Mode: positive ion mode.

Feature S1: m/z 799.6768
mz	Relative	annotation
184.0743	999	C5H15NO4P+
799.6678	257	precursor
186.0798	64
774.9879	46
358.3057	46
185.0786	44
625.3659	42
372.9717	39
796.5605	37
175.0521	36
504.3368	36
795.6719	35
797.4611	34
796.6158	31
-> Fragments are those of a sphingomyelin. Mass fits SM 41:2;O2, C46H91N2O6P, as [M+H]+. Eluted at 492 s.

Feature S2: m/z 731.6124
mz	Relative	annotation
184.0732	999	C5H15NO4P+
731.6163	126	precursor
186.0750	103
185.0705	64
729.5918	61
369.3537	60	C27H45+
526.9355	51
591.5566	42
601.6682	39
711.3447	36
544.4338	35
175.1218	33
728.5187	33
510.5657	32
728.9193	32
391.1531	31
434.7296	30
-> [M+H]+ of SM 36:1;O2, C41H83N2O6P (rule-based lipid annotation). Eluted at 493 s.

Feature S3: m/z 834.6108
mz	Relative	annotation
184.0732	999	C5H15NO4P+
832.5791	111
831.5471	30
-> phosphatidylcholine; PC 40:6; C48H84NO8P; [M+H]+. Eluted at 494 s.

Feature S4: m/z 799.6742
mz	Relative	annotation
184.0733	999	C5H15NO4P+
186.0839	51
185.0829	45
86.0991	39
203.1615	38
183.8406	38
656.5583	37
797.6244	36
796.6048	30
-> Level 3: SM 41:2;O2 | C46H91N2O6P | [M+H]+. Eluted at 495 s.

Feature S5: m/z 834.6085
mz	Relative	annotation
184.0734	999	C5H15NO4P+
834.6013	310	precursor
185.0752	47
832.5798	40
-> Lipid: PC 40:6 (C48H84NO8P, [M+H]+). Eluted at 497 s.

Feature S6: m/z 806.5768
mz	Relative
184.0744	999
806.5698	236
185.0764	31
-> Lipid: PC 38:6 (C46H80NO8P, [M+H]+). Eluted at 497 s.

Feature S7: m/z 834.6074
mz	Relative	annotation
184.0732	999	C5H15NO4P+
832.5869	77
185.0779	54
-> [M+H]+ of PC 40:6, C48H84NO8P (rule-based lipid annotation). Sum composition; the individual chains are not resolved. Eluted at 498 s.

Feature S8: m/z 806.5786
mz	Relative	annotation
184.0742	999	C5H15NO4P+
806.5732	150	precursor
299.1340	60
125.0028	47
185.0774	30
-> PC 38:6, C46H80NO8P, [M+H]+; phosphatidylcholine by its class-specific fragments. Eluted at 504 s.

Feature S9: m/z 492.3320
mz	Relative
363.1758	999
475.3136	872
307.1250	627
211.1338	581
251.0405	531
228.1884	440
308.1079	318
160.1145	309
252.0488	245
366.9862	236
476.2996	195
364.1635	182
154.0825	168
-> Not annotated. Eluted at 505 s.

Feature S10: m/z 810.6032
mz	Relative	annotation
184.0738	999	C5H15NO4P+
810.6005	448	precursor
808.5779	235
185.0791	45
807.5865	35
-> Level 3: PC 38:4 | C46H84NO8P | [M+H]+. Only the total of carbons and double bonds is known. Eluted at 505 s.

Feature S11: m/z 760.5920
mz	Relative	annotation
184.0734	999	C5H15NO4P+
760.5833	690	precursor
758.5694	123
185.0769	89
757.5477	38
-> phosphatidylcholine; PC 34:1; C42H82NO8P; [M+H]+. Eluted at 509 s.

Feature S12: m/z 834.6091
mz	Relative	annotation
184.0729	999	C5H15NO4P+
834.6002	215
832.5931	42
-> Fragments are those of a phosphatidylcholine. Mass fits PC 40:6, C48H84NO8P, as [M+H]+. Only the total of carbons and double bonds is known. Eluted at 510 s.

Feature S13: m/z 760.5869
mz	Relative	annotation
184.0735	999	C5H15NO4P+
760.5840	543	precursor
185.0784	80
758.5662	70
-> Level 3: PC 34:1 | C42H82NO8P | [M+H]+. Eluted at 511 s.

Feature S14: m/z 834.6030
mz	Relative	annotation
184.0729	999	C5H15NO4P+
834.6080	254	precursor
185.0763	73
186.0788	47
832.5830	43
-> Fragments are those of a phosphatidylcholine. Mass fits PC 40:6, C48H84NO8P, as [M+H]+. Eluted at 511 s.

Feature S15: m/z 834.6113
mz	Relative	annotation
184.0738	999	C5H15NO4P+
834.6024	260	precursor
832.5700	82
185.0807	34
-> PC 40:6, C48H84NO8P, [M+H]+; phosphatidylcholine by its class-specific fragments. Eluted at 512 s.

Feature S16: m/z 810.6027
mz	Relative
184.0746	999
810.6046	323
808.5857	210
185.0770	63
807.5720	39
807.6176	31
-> Composition C44H86NNaO8P+; not identified further. Likely class: Glycerophospholipids. Another ion of the same compound would help confirm this. Confidence 0.97. Eluted at 520 s.

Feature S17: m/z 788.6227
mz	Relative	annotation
184.0739	999	C5H15NO4P+
788.6152	583	precursor
786.6011	120
185.0775	52
785.6382	30
-> phosphatidylcholine; PC 36:1; C44H86NO8P; [M+H]+. Eluted at 522 s.

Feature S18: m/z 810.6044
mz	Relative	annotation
184.0742	999	C5H15NO4P+
810.5979	165	precursor
808.5870	147
185.0793	71
807.5820	41
605.5476	34
-> PC 38:4, C46H84NO8P, [M+H]+; phosphatidylcholine by its class-specific fragments. Eluted at 522 s.

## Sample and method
Species: Homo sapiens
Acquired on: maXis
Preparation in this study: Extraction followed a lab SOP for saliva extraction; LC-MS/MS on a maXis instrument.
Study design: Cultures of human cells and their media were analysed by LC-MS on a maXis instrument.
Material: cell culture
Method: maXis
Dataset: Human cell cultures
Tags: cell cultures, media
